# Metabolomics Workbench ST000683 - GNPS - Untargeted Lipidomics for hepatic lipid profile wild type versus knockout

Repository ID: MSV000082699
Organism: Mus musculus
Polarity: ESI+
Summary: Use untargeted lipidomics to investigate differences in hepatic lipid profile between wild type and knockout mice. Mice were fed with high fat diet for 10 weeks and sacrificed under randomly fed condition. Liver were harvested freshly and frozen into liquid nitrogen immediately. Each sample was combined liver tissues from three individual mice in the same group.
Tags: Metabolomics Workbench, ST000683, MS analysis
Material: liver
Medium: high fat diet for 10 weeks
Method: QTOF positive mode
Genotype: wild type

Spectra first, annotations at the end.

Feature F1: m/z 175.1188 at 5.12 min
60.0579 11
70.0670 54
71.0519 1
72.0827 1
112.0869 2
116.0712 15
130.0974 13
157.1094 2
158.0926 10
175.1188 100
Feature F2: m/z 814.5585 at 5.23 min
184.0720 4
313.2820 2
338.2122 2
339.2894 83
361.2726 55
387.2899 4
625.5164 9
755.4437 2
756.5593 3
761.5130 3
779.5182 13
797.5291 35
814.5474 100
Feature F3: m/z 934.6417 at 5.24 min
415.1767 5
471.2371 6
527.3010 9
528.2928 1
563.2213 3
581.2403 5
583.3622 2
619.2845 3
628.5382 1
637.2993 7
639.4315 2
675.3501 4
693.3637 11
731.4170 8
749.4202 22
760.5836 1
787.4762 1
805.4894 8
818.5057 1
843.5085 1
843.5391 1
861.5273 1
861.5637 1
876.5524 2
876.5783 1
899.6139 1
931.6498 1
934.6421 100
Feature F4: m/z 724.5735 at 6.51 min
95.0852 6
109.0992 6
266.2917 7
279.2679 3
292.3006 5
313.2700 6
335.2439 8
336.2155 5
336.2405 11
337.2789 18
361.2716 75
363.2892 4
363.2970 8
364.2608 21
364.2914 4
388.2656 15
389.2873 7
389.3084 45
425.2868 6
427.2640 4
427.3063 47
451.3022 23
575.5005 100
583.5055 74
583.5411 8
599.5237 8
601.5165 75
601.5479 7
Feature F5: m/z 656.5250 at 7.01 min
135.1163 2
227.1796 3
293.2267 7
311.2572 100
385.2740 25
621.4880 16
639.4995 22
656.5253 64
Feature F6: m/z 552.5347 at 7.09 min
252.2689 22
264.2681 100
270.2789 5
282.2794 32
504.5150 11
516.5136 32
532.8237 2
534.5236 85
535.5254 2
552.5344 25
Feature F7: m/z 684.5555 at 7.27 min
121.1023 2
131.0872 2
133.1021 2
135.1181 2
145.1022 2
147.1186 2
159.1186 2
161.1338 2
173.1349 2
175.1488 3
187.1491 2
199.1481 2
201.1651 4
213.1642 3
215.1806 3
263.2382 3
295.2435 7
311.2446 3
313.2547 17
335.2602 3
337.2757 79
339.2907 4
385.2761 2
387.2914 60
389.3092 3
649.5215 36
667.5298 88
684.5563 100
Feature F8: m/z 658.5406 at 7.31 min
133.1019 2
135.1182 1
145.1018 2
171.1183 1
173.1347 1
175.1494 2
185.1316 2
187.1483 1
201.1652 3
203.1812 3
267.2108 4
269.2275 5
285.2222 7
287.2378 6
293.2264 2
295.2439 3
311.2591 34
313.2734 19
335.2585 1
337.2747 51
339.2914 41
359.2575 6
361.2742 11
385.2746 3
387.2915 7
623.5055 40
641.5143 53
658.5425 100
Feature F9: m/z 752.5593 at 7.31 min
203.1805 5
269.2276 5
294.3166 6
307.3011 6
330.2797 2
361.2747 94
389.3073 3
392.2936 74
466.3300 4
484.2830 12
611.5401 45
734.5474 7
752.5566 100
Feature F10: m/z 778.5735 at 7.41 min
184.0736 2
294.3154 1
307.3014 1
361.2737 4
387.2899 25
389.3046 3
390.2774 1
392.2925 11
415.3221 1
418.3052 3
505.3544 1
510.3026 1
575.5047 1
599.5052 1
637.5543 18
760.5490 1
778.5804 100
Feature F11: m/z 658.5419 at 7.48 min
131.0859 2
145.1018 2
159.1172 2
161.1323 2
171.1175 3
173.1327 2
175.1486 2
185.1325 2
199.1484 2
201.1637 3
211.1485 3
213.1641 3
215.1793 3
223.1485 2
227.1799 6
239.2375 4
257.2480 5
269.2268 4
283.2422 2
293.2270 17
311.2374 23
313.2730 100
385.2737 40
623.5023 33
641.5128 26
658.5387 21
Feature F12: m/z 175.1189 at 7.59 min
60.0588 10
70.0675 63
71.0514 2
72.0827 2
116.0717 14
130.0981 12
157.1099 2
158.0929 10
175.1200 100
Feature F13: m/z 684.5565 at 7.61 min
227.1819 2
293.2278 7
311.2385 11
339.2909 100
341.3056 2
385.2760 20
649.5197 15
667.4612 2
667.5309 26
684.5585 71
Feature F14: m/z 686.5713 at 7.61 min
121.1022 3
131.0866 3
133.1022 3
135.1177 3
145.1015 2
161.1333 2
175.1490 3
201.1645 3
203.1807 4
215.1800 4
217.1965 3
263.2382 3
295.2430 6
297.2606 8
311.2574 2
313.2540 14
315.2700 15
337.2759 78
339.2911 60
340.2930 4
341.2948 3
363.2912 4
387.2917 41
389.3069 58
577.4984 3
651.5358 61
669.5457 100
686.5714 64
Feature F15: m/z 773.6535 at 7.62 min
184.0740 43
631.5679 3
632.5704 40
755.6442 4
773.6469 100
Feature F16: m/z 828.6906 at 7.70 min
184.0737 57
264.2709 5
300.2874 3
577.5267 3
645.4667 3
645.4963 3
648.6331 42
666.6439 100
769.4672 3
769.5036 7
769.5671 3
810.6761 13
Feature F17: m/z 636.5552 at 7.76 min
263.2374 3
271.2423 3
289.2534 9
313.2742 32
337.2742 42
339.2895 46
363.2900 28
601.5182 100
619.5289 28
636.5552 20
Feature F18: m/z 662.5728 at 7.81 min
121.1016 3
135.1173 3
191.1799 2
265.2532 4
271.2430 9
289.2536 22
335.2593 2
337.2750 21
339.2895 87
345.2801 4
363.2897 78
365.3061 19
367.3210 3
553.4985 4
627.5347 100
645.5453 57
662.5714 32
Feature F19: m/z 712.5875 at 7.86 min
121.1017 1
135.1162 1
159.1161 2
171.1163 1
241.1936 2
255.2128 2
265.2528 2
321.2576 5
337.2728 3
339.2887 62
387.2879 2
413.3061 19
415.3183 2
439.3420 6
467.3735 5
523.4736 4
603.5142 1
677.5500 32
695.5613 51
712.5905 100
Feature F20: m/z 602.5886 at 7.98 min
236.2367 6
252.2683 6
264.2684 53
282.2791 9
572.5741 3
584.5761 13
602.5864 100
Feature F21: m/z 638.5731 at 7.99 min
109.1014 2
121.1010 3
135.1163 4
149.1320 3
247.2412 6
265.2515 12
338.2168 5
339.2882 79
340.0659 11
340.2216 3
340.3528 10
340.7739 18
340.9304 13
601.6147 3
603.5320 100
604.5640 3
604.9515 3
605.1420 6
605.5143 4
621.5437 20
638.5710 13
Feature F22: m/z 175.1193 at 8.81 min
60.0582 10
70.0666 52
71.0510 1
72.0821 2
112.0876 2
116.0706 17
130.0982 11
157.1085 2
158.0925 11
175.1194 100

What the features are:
F1 (175.1188): Putatively Arginine (C6H14N4O2, [M+H]+): N=C(N)NCCCC(N)C(=O)O.
Peaks:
  175.1188: C6H15N4O2+ precursor
  158.0926: C6H12N3O2+
  157.1094: C6H13N4O+
  130.0974: C5H12N3O+
  116.0712: C5H10NO2+
  112.0869: C5H10N3+
F2 (814.5585): C44H81NO10P+; most likely C44H77O10P as [M+NH4]+. No structure assigned. Confidence 0.99.
Peaks:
  797.5291: C44H78O10P+
  779.5182: C44H76O9P+
  761.5130: C44H74O8P+
  387.2899: C25H39O3+
  361.2726: C23H37O3+
  339.2894: C21H39O3+
F3 (934.6417): Unassigned.
F4 (724.5735): No annotation.
F5 (656.5250): Fragments are those of a diacylglycerol. Mass fits DG 16:1_22:6, C41H66O5, as [M+NH4]+. Double-bond positions are not determined.
Peaks:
  656.5253: C41H70NO5+ precursor
  639.4995: C41H67O5+
  621.4880: C41H65O4+
  385.2740: C25H37O3+
  311.2572: C19H35O3+
  293.2267: C22H29+
F6 (552.5347): [M+H]+ of Cer 18:1;O2/17:0, C35H69NO3 (rule-based lipid annotation).
Peaks:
  552.5344: C35H70NO3+ precursor
  534.5236: C35H68NO2+
  516.5136: C35H66NO+
  504.5150: C34H66NO+
  282.2794: C18H36NO+
  270.2789: C17H36NO+
  264.2681: C18H34N+
  252.2689: C17H34N+
F7 (684.5555): [M+NH4]+ of DG 18:2_22:5, C43H70O5 (rule-based lipid annotation). Chain lengths come from the fragments; sn-positions and double-bond positions are open.
Peaks:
  684.5563: C43H74NO5+ precursor
  667.5298: C43H71O5+
  649.5215: C43H69O4+
  387.2914: C25H39O3+
  339.2907: C21H39O3+
  337.2757: C21H37O3+
  313.2547: C22H33O+
  295.2435: C22H31+
  201.1651: C15H21+
F8 (658.5406): Fragments are those of a diacylglycerol. Mass fits DG 38:6, C41H68O5, as [M+NH4]+.
Peaks:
  658.5425: C41H72NO5+ precursor
  641.5143: C41H69O5+
  623.5055: C41H67O4+
  387.2915: C25H39O3+
  385.2746: C25H37O3+
  361.2742: C23H37O3+
  359.2575: C23H35O3+
  339.2914: C21H39O3+
  337.2747: C21H37O3+
  313.2734: C19H37O3+
  311.2591: C19H35O3+
  295.2439: C22H31+
  287.2378: C20H31O+
  285.2222: C20H29O+
  269.2275: C20H29+
  267.2108: C20H27+
  201.1652: C15H21+
F9 (752.5593): [M+H]+ of PE O-38:5, C43H78NO7P.
Peaks:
  752.5566: C43H79NO7P+ precursor
  734.5474: C43H77NO6P+
  611.5401: C41H71O3+
  484.2830: C25H43NO6P+
  361.2747: C23H37O3+
  307.3011: C21H39O+
  294.3166: C20H40N+
  269.2276: C20H29+
  203.1805: C15H23+
F10 (778.5735): Composition C45H81NO7P+; not identified further. Confidence 1.00.
Peaks:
  778.5804: C45H81NO7P+ precursor
  575.5047: C37H67O4+
  392.2925: C20H43NO4P+
  389.3046: C25H41O3+
  387.2899: C25H39O3+
  361.2737: C23H37O3+
  184.0736: C5H15NO4P+
F11 (658.5419): DG 16:0_22:6, C41H68O5, [M+NH4]+; diacylglycerol by its class-specific fragments. Double-bond positions are not determined.
Peaks:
  658.5387: C41H72NO5+ precursor
  641.5128: C41H69O5+
  623.5023: C41H67O4+
  385.2737: C25H37O3+
  313.2730: C19H37O3+
  311.2374: C22H31O+
  293.2270: C22H29+
  257.2480: C16H33O2+
  227.1799: C17H23+
F12 (175.1189): Putatively Arginine (C6H14N4O2, [M+H]+): N=C(N)NCCCC(N)C(=O)O.
Peaks:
  175.1200: C6H15N4O2+ precursor
  158.0929: C6H12N3O2+
  130.0981: C5H12N3O+
  116.0717: C5H10NO2+
F13 (684.5565): diacylglycerol; DG 18:1_22:6; C43H70O5; [M+NH4]+.
Peaks:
  684.5585: C43H74NO5+ precursor
  667.5309: C43H71O5+
  649.5197: C43H69O4+
  385.2760: C25H37O3+
  339.2909: C21H39O3+
  311.2385: C22H31O+
  293.2278: C22H29+
F14 (686.5713): Fragments are those of a diacylglycerol. Mass fits DG 40:6, C43H72O5, as [M+NH4]+. Only the total of carbons and double bonds is known.
Peaks:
  686.5714: C43H76NO5+ precursor
  669.5457: C43H73O5+
  651.5358: C43H71O4+
  389.3069: C25H41O3+
  387.2917: C25H39O3+
  339.2911: C21H39O3+
  337.2759: C21H37O3+
  315.2700: C22H35O+
  313.2540: C22H33O+
  295.2430: C22H31+
F15 (773.6535): [M+H]+ of SM 39:1;O2, C44H89N2O6P (rule-based lipid annotation).
Peaks:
  773.6469: C44H90N2O6P+ precursor
  755.6442: C44H88N2O5P+
  184.0740: C5H15NO4P+
F16 (828.6906): No confident match or formula.
F17 (636.5552): Fragments are those of a diacylglycerol. Mass fits DG 36:3, C39H70O5, as [M+NH4]+. Sum composition; the individual chains are not resolved.
Peaks:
  636.5552: C39H74NO5+ precursor
  619.5289: C39H71O5+
  601.5182: C39H69O4+
  363.2900: C23H39O3+
  339.2895: C21H39O3+
  337.2742: C21H37O3+
  313.2742: C19H37O3+
  289.2534: C20H33O+
F18 (662.5728): Head-group and chain ions give diacylglycerol: DG 18:1_20:3, C41H72O5, [M+NH4]+. Chain lengths come from the fragments; sn-positions and double-bond positions are open.
Peaks:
  662.5714: C41H76NO5+ precursor
  645.5453: C41H73O5+
  627.5347: C41H71O4+
  365.3061: C23H41O3+
  363.2897: C23H39O3+
  345.2801: C23H37O2+
  339.2895: C21H39O3+
  337.2750: C21H37O3+
  289.2536: C20H33O+
  271.2430: C20H31+
F19 (712.5875): diacylglycerol; DG 18:1_24:6; C45H74O5; [M+NH4]+.
Peaks:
  712.5905: C45H78NO5+ precursor
  695.5613: C45H75O5+
  677.5500: C45H73O4+
  523.4736: C33H63O4+
  467.3735: C28H51O5+
  439.3420: C26H47O5+
  413.3061: C27H41O3+
  339.2887: C21H39O3+
  337.2728: C21H37O3+
  321.2576: C24H33+
F20 (602.5886): Composition C40H76NO2+; not identified further.
Peaks:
  602.5864: C40H76NO2+ precursor
  584.5761: C40H74NO+
  572.5741: C39H74NO+
  282.2791: C18H36NO+
  264.2684: C18H34N+
  252.2683: C17H34N+
  236.2367: C16H30N+
F21 (638.5731): [M+NH4]+ of DG 18:1_18:1, C39H72O5 (rule-based lipid annotation).
Peaks:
  638.5710: C39H76NO5+ precursor
  621.5437: C39H73O5+
  603.5320: C39H71O4+
  339.2882: C21H39O3+
  265.2515: C18H33O+
  247.2412: C18H31+
F22 (175.1193): [M+H]+ of Arginine (C6H14N4O2); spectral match. N=C(N)NCCCC(N)C(=O)O.
Peaks:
  175.1194: C6H15N4O2+ precursor
  158.0925: C6H12N3O2+
  157.1085: C6H13N4O+
  130.0982: C5H12N3O+
  116.0706: C5H10NO2+
  112.0876: C5H10N3+
